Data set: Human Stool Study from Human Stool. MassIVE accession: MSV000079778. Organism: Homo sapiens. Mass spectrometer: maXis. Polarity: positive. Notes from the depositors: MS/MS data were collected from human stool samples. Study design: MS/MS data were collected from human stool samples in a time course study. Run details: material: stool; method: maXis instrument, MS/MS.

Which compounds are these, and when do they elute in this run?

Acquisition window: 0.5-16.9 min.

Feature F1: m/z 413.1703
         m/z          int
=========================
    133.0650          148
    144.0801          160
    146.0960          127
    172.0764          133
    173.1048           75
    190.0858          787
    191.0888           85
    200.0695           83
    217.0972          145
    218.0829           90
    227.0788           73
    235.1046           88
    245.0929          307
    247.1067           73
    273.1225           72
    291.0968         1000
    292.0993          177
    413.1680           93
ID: Ion C22H25N2O6+, likely [M+H]+ of C22H24N2O6; structure open. Class: Carboxylic acids and derivatives. (p = 0.92). RT = 3.8 min.
Peaks: 133.0650 = C9H9O+; 144.0801 = C10H10N+; 146.0960 = C10H12N+; 172.0764 = C11H10NO+; 190.0858 = C11H12NO2+; 200.0695 = C12H10NO2+; 217.0972 = C12H13N2O2+; 218.0829 = C12H12NO3+; 245.0929 = C13H13N2O3+; 247.1067 = C13H15N2O3+; 273.1225 = C15H17N2O3+; 291.0968 = C14H15N2O5+; 413.1680 = C22H25N2O6+ precursor
Structure candidates for C22H24N2O6 [M+H]+, most likely first: 15% O=C(O)CN1C(=O)C(NC(CC(O)c2ccccc2)C(=O)O)CCc2ccccc21 (in silico); 85% none of these

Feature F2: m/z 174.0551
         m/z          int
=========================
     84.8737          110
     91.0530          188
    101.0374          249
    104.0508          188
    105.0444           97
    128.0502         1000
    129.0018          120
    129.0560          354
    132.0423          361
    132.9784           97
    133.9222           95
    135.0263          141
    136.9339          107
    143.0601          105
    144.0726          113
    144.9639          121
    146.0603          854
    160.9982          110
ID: Ion C10H8NO2+, likely [M+H]+ of C10H7NO2; structure open. (p = 0.99). RT = 3.0 min.
Peaks: 91.0530 = C7H7+ loss of C3HNO2; 101.0374 = C8H5+ loss of C2H3NO2; 104.0508 = C7H6N+ loss of C3H2O2; 128.0502 = C9H6N+ loss of CH2O2; 146.0603 = C9H8NO+ loss of CO
Structure candidates, most likely first: 7% 1-Nitroso-2-naphthol, O=Nc1c(O)ccc2ccccc12 as [M+H]+; 3% (2-oxo-2,3-dihydro-1H-indol-3-yl)acetic acid, O=C(O)CC1C(O)=Nc2ccccc21 as [M+H-H2O]+; 3% 2-quinolinecarboxylic acid, O=C(O)c1ccc2ccccc2n1 as [M+H]+; 87% none of these

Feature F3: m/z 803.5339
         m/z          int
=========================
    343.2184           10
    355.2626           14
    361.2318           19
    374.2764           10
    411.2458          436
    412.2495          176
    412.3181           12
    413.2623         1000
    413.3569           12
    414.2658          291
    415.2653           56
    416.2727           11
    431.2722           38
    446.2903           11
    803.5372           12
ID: Ion formula C48H76NaO8+; adduct and structure open. Class: Steroids and steroid derivatives. (p = 1.00). RT = 8.0 min.
Peaks: 411.2458 = C24H36NaO4+; 413.2623 = C24H38NaO4+; 803.5372 = C48H76NaO8+ precursor

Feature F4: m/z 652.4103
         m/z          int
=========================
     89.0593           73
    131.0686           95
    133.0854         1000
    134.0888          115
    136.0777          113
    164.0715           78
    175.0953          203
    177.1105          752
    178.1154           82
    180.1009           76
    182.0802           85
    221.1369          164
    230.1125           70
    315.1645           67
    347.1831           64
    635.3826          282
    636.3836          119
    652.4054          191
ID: Ion C28H62NO15+, likely [M+NH4]+ of C28H58O15; structure open. Class: Organooxygen compounds. (p = 0.94). RT = 4.2 min.
Peaks: 89.0593 = C4H9O2+; 131.0686 = C6H11O3+; 133.0854 = C6H13O3+; 164.0715 = C9H10NO2+; 175.0953 = C8H15O4+; 177.1105 = C8H17O4+; 180.1009 = C10H14NO2+; 182.0802 = C9H12NO3+; 221.1369 = C10H21O5+; 315.1645 = C12H27O9+; 635.3826 = C28H59O15+ loss of NH3; 652.4054 = C28H62NO15+ precursor
Structure candidates for C28H58O15 [M+NH4]+, most likely first: 30% HO-PEG14-OH, OCCOCCOCCOCCOCCOCCOCCOCCOCCOCCOCCOCCOCCOCCO; 70% none of these

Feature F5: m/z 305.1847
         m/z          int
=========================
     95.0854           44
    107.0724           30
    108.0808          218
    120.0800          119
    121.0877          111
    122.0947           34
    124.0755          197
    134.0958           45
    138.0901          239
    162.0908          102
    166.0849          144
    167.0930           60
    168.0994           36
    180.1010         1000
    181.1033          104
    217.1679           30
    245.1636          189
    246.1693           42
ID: Ion formula C17H25N2O3+; adduct and structure open. (p = 0.98). RT = 4.6 min.
Peaks: 95.0854 = C7H11+; 108.0808 = C7H10N+; 120.0800 = C8H10N+; 121.0877 = C5H13O3+; 124.0755 = C7H10NO+; 134.0958 = C9H12N+; 138.0901 = C8H12NO+; 162.0908 = C10H12NO+; 166.0849 = C9H12NO2+; 180.1010 = C10H14NO2+; 245.1636 = C15H21N2O+ loss of C2H4O2

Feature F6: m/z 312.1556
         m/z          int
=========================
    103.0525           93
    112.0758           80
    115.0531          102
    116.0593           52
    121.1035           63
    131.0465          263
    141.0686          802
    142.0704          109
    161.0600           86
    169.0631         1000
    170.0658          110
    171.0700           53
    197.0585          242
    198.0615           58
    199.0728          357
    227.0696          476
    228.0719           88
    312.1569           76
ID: Ion formula C19H22NO3+; adduct and structure open. Class: Benzodioxoles. (p = 1.00). RT = 8.5 min.
Peaks: 103.0525 = C8H7+; 112.0758 = C6H10NO+; 115.0531 = C9H7+; 141.0686 = C11H9+; 161.0600 = C10H9O2+; 169.0631 = C12H9O+; 197.0585 = C13H9O2+; 227.0696 = C14H11O3+ loss of C5H11N; 312.1569 = C19H22NO3+ precursor

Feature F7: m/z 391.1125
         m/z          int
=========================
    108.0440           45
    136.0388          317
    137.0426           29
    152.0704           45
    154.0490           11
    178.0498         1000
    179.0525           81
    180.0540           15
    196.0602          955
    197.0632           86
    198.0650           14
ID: Ion formula C18H19N2O8+; adduct and structure open. Class: Benzene and substituted derivatives. (p = 1.00). RT = 1.9 min.
Peaks: 108.0440 = C6H6NO+; 136.0388 = C7H6NO2+; 152.0704 = C8H10NO2+; 178.0498 = C9H8NO3+; 196.0602 = C9H10NO4+

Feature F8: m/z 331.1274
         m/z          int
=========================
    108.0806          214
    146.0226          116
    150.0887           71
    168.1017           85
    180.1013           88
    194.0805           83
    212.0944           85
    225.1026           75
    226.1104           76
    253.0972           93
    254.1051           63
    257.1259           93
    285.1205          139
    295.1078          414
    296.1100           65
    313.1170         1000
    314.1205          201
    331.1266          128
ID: Ion C17H19N2O5+, likely [M+H]+ of C17H18N2O5; structure open. (p = 0.94). RT = 4.1 min.
Peaks: 108.0806 = C7H10N+; 168.1017 = C9H14NO2+; 180.1013 = C10H14NO2+; 194.0805 = C10H12NO3+; 225.1026 = C14H13N2O+; 253.0972 = C15H13N2O2+ loss of C2H6O3; 285.1205 = C16H17N2O3+ loss of CH2O2; 295.1078 = C17H15N2O3+ loss of 2 H2O; 313.1170 = C17H17N2O4+ loss of H2O; 331.1266 = C17H19N2O5+ precursor

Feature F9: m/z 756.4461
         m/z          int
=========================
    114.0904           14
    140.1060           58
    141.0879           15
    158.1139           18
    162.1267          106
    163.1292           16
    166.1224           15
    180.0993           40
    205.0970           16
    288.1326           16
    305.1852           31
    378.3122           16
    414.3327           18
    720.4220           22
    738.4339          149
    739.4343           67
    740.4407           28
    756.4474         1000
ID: Formula only (level 4): C40H56F3N7O4, [M+H]+. RT = 4.8 min.
Peaks: 114.0904 = C6H12NO+; 162.1267 = C11H16N+; 720.4220 = C40H53F3N7O2+ loss of 2 H2O; 738.4339 = C40H55F3N7O3+ loss of H2O; 756.4474 = C40H57F3N7O4+ precursor

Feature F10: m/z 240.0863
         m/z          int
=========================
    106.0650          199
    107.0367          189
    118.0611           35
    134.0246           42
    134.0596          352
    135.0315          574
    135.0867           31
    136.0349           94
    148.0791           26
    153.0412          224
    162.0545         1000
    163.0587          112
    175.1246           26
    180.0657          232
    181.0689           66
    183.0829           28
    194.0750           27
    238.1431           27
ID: Ion C11H14NO5+, likely [M+H]+ of C11H13NO5; structure open. Class: Carboxylic acids and derivatives. (p = 0.98). RT = 3.3 min.
Peaks: 106.0650 = C7H8N+; 134.0246 = C7H4NO2+; 134.0596 = C8H8NO+; 162.0545 = C9H8NO2+ loss of C2H6O3; 180.0657 = C9H10NO3+ loss of C2H4O2

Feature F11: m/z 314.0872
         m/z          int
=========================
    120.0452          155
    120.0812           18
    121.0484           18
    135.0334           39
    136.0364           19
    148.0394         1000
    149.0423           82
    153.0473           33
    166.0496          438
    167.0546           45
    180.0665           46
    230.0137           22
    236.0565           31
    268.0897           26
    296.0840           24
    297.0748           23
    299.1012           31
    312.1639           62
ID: Ion C13H16NO8+, likely [M+H]+ of C13H15NO8; structure open. (p = 0.96). RT = 3.1 min.
Peaks: 120.0452 = C7H6NO+; 148.0394 = C8H6NO2+; 166.0496 = C8H8NO3+; 180.0665 = C9H10NO3+

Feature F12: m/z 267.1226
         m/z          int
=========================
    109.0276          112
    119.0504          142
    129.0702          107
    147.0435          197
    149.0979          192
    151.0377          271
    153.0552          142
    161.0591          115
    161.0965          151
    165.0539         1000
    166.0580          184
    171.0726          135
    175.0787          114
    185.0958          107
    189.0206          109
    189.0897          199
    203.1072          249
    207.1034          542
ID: Ion formula C14H19O5+; adduct and structure open. (p = 0.98). RT = 5.0 min.
Peaks: 109.0276 = C6H5O2+; 119.0504 = C8H7O+; 129.0702 = C10H9+; 147.0435 = C9H7O2+; 149.0979 = C10H13O+; 151.0377 = C8H7O3+; 153.0552 = C8H9O3+; 161.0591 = C10H9O2+; 161.0965 = C11H13O+; 165.0539 = C9H9O3+; 185.0958 = C13H13O+ loss of CH6O4; 189.0897 = C12H13O2+ loss of C2H6O3; 203.1072 = C13H15O2+ loss of CH2O2 + H2O; 207.1034 = C12H15O3+ loss of C2H4O2

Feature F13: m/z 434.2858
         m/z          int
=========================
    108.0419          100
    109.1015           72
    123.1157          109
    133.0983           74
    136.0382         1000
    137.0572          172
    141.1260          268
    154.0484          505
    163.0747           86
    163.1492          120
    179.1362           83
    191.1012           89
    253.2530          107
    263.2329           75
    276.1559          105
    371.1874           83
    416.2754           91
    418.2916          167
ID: Ion C25H40NO5+, likely [M+H]+ of C25H39NO5; structure open. Class: Benzene and substituted derivatives. (p = 0.92). RT = 10.7 min.
Peaks: 109.1015 = C8H13+; 123.1157 = C9H15+; 136.0382 = C7H6NO2+; 141.1260 = C9H17O+; 154.0484 = C7H8NO3+; 163.0747 = C10H11O2+; 163.1492 = C12H19+; 253.2530 = C17H33O+; 416.2754 = C25H38NO4+ loss of H2O

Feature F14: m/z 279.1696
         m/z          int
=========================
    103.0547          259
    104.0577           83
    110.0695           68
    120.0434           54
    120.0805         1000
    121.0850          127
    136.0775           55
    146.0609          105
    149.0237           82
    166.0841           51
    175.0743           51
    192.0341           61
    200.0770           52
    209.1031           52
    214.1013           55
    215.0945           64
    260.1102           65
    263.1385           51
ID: Ion C15H23N2O3+, likely [M+H]+ of C15H22N2O3; structure open. Class: Carboxylic acids and derivatives. (p = 0.92). RT = 3.1 min.
Peaks: 103.0547 = C8H7+; 120.0434 = C7H6NO+; 120.0805 = C8H10N+; 136.0775 = C8H10NO+; 146.0609 = C9H8NO+; 149.0237 = C8H5O3+; 175.0743 = C11H11O2+; 263.1385 = C14H19N2O3+ loss of CH4

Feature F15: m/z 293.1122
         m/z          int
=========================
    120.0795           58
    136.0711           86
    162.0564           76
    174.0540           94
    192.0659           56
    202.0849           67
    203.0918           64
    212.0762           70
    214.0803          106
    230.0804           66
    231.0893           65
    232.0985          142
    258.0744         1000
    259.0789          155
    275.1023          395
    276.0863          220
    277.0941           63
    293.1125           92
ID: Ion formula C14H17N2O5+; adduct and structure open. (p = 1.00). RT = 3.3 min.
Peaks: 120.0795 = C8H10N+; 162.0564 = C9H8NO2+; 174.0540 = C10H8NO2+; 192.0659 = C10H10NO3+; 202.0849 = C12H12NO2+ loss of C2H5NO3; 230.0804 = C13H12NO3+ loss of CH5NO2; 232.0985 = C13H14NO3+ loss of CH3NO2; 258.0744 = C14H12NO4+ loss of H2O + NH3; 275.1023 = C14H15N2O4+ loss of H2O; 276.0863 = C14H14NO5+ loss of NH3; 293.1125 = C14H17N2O5+ precursor

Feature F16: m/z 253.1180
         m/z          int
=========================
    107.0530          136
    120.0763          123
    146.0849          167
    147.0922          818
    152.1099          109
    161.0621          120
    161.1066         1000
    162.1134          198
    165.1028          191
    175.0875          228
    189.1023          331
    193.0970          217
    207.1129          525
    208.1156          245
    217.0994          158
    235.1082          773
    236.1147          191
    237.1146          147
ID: Ion C12H17N2O4+, likely [M+H]+ of C12H16N2O4; structure open. (p = 0.86). RT = 3.7 min.
Peaks: 147.0922 = C9H11N2+; 161.1066 = C10H13N2+ loss of C2H4O4; 165.1028 = C9H13N2O+ loss of C3H4O3; 175.0875 = C10H11N2O+ loss of C2H6O3; 189.1023 = C11H13N2O+ loss of CH2O2 + H2O; 193.0970 = C10H13N2O2+ loss of C2H4O2; 207.1129 = C11H15N2O2+ loss of CH2O2; 217.0994 = C12H13N2O2+ loss of 2 H2O; 235.1082 = C12H15N2O3+ loss of H2O
Structure candidates for C12H16N2O4 [M+H]+, most likely first: 51% 3-ethyl-2,5-pyrazinedipropanoic acid, CCc1nc(CCC(=O)O)cnc1CCC(=O)O; 7% Cc1nc(CCC(=O)O)c(C)nc1CCC(=O)O; 42% none of these

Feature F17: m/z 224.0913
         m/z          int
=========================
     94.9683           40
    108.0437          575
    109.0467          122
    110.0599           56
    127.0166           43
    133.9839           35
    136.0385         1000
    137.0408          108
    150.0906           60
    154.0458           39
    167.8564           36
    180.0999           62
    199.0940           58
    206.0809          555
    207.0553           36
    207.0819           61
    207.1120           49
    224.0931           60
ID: Ion C11H14NO4+, likely [M+H]+ of C11H13NO4; structure open. Class: Benzene and substituted derivatives. (p = 0.95). RT = 4.0 min.
Peaks: 108.0437 = C6H6NO+; 110.0599 = C6H8NO+; 136.0385 = C7H6NO2+ loss of C4H8O2; 150.0906 = C9H12NO+ loss of C2H2O3; 180.0999 = C10H14NO2+ loss of CO2; 206.0809 = C11H12NO3+ loss of H2O; 224.0931 = C11H14NO4+ precursor
Structure candidates for C11H13NO4 [M+H]+, most likely first: 48% 5-(butanoylamino)-2-hydroxybenzoic acid, CCCC(=O)Nc1ccc(O)c(C(=O)O)c1; 6% 2-hydroxy-5-(2-methylpropanoylamino)benzoic acid, CC(C)C(=O)Nc1ccc(O)c(C(=O)O)c1; 46% none of these

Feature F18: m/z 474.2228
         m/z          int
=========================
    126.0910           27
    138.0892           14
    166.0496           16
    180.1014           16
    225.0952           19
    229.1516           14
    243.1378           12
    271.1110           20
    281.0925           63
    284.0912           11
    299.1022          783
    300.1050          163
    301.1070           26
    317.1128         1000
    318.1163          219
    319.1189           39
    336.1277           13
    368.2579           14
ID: Ion formula C24H32N3O7+; adduct and structure open. (p = 0.96). RT = 4.2 min.
Peaks: 281.0925 = C16H13N2O3+; 299.1022 = C16H15N2O4+; 317.1128 = C16H17N2O5+

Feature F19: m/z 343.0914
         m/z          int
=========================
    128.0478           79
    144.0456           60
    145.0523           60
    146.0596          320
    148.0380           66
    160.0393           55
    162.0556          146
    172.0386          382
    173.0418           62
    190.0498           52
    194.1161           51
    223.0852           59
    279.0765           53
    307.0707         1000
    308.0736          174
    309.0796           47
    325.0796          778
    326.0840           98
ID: Ion C17H15N2O6+, likely [M+H]+ of C17H14N2O6; structure open. (p = 0.92). RT = 4.2 min.
Peaks: 128.0478 = C9H6N+; 144.0456 = C9H6NO+; 146.0596 = C9H8NO+; 148.0380 = C8H6NO2+; 160.0393 = C9H6NO2+; 162.0556 = C9H8NO2+; 172.0386 = C10H6NO2+; 190.0498 = C10H8NO3+; 223.0852 = C14H11N2O+; 279.0765 = C16H11N2O3+ loss of CH2O2 + H2O; 307.0707 = C17H11N2O4+ loss of 2 H2O; 325.0796 = C17H13N2O5+ loss of H2O

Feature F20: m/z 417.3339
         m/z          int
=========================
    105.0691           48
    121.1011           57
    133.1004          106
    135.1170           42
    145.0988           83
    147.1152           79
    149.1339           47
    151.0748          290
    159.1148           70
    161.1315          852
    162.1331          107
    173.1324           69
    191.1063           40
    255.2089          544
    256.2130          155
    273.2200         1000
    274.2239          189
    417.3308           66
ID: Tentative: Tigogenin (C27H44O3, [M+H]+), CC1CCC2(OC1)OC1CC3C4CCC5CC(O)CCC5(C)C4CCC3(C)C1C2C, or a close isomer. Belongs to Lipids and lipid-like molecules / Prenol lipids. RT = 12.7 min.
Peaks: 105.0691 = C8H9+; 121.1011 = C9H13+; 133.1004 = C10H13+; 135.1170 = C10H15+; 147.1152 = C11H15+; 161.1315 = C12H17+; 173.1324 = C13H17+; 255.2089 = C19H27+; 273.2200 = C19H29O+

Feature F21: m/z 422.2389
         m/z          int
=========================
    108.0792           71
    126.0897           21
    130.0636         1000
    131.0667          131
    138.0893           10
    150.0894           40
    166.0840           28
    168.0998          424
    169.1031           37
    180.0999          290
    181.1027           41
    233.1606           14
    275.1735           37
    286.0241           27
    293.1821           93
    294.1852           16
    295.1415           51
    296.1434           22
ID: Ion C25H32N3O3+, likely [M+H]+ of C25H31N3O3; structure open. (p = 0.90). RT = 7.0 min.
Peaks: 108.0792 = C7H10N+; 130.0636 = C9H8N+; 180.0999 = C10H14NO2+; 295.1415 = C18H19N2O2+

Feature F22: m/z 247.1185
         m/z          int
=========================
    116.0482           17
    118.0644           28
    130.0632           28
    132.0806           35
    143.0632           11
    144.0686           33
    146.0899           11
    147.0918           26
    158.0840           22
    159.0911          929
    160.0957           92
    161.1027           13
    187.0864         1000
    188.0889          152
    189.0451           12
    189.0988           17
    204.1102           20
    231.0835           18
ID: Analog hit: a known compound | Nc1nc(O)c(Cc2c[nH]c3ccccc23)o1 | [M+H]+ | delta +17.0265 | +H3N. (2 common, 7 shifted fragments) That gives C12H15N4O2+. The link is tentative. RT = 3.9 min.
Peaks: 118.0644 = C8H8N+; 132.0806 = C9H10N+; 147.0918 = C9H11N2+; 159.0911 = C10H11N2+ loss of C2H4N2O2; 187.0864 = C11H11N2O+ loss of CH4N2O
